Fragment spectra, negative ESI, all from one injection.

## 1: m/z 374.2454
strong (>30%): 374.246 [precursor]
weak (<5%): 54.912 81.941 232.109 [C12H14N3O2- (C9H18O lost)] 260.214 [C16H26N3- (C5H6O3 lost)] 289.180 [C18H25O3- (C3H7N3 lost)] 290.188 [C16H24N3O2- (C5H8O lost)] 331.195 358.213 [C20H28N3O3- (CH4 lost)]
Annotation: Ion formula probably C21H32N3O3-. Class: Benzene and substituted derivatives. Confidence 0.79. Retention 52 s. CE 77.

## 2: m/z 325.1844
strong (>30%): 325.185 [precursor]
medium (5-30%): 79.957 119.050 [C8H7O-] 183.012 [C8H7O3S- (C10H22 lost)]
weak (<5%): 93.035 [C6H5O-] 96.960 184.021 197.028 [C9H9O3S- (C9H20 lost)]
Annotation: Ion C18H29O3S-, likely [M-H]- of C18H30O3S; structure open. Class: Benzene and substituted derivatives. Confidence 0.99. Retention 53 s. CE 77.
Candidates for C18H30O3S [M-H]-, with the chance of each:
  4-dodecan-3-ylbenzenesulfonic acid, CCCCCCCCCC(CC)c1ccc(S(=O)(=O)O)cc1 (0.14)
  2-dodecan-3-ylbenzenesulfonic acid, CCCCCCCCCC(CC)c1ccccc1S(=O)(=O)O (0.05)
  4-dodecan-2-ylbenzenesulfonic acid, CCCCCCCCCCC(C)c1ccc(S(=O)(=O)O)cc1 (0.05)
  not listed (0.76)

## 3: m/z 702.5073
strong (>30%): 255.233 [C16H31O2-] 267.233 [C17H31O2-]
medium (5-30%): 78.959 [O3P-] 140.012 [C2H7NO4P-]
weak (<5%): 196.038 253.217 [C16H29O2-] 281.248
Annotation: PE 16:0_17:1, C38H74NO8P, [M-H]-; phosphatidylethanolamine by its class-specific fragments. Double-bond positions are not determined. Retention 53 s. CE 77.

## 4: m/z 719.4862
strong (>30%): 253.217 [C16H29O2-] 255.233 [C16H31O2-]
medium (5-30%): 78.959 [O3P-] 152.996 [C3H6O5P-] 719.487 [precursor]
weak (<5%): 171.007 227.202 281.249 [C18H33O2-] 483.273
Annotation: PG 16:0_16:1, C38H73O10P, [M-H]-; phosphatidylglycerol (or its isomer BMP) by its class-specific fragments. Chain lengths come from the fragments; sn-positions and double-bond positions are open. Retention 53 s. CE 77.

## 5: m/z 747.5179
strong (>30%): 255.233 [C16H31O2-] 281.249 [C18H33O2-]
medium (5-30%): 78.959 [O3P-] 152.996 [C3H6O5P-] 747.518 [precursor]
weak (<5%): 171.007 253.217 [C16H29O2-] 483.273
Annotation: Fragments are those of a phosphatidylglycerol (or its isomer BMP). Mass fits PG 16:0_18:1, C40H77O10P, as [M-H]-. Retention 53 s. CE 77.

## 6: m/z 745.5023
strong (>30%): 253.217 [C16H29O2-] 281.249 [C18H33O2-]
medium (5-30%): 78.959 [O3P-] 152.996 [C3H6O5P-] 279.233 [C18H31O2-] 745.503 [precursor]
weak (<5%): 171.007 255.233 267.234 509.289
Annotation: [M-H]- of PG 16:1_18:1, C40H75O10P (rule-based lipid annotation). Retention 54 s. CE 77.

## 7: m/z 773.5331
strong (>30%): 281.249 [C18H33O2-]
medium (5-30%): 152.996 [C3H6O5P-]
weak (<5%): 171.007 509.289 773.534 [precursor]
Annotation: Ion C42H78O10P-, likely [M-H]- of C42H79O10P; structure open. Class: Glycerophospholipids. Confidence 0.93. Retention 54 s. CE 77.

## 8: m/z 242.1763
strong (>30%): 181.160 [C12H21O- (CH3NO2 lost)] 225.150 [C13H21O3- (NH3 lost)] 242.176 [precursor]
medium (5-30%): 84.106 224.165 [C13H22NO2- (H2O lost)]
Annotation: Ion C13H24NO3-, likely [M-H]- of C13H25NO3; structure open. Class: Fatty Acyls. Confidence 1.00. Retention 54 s. CE 77.
Candidates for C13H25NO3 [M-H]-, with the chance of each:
  13-amino-13-oxotridecanoic acid, NC(=O)CCCCCCCCCCCC(=O)O (in silico) (0.17)
  not listed (0.83)

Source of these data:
Instrument: Thermo Orbitrap Exploris 240
Run type: pooled QC
This injection: material: Bacterial cells
Title: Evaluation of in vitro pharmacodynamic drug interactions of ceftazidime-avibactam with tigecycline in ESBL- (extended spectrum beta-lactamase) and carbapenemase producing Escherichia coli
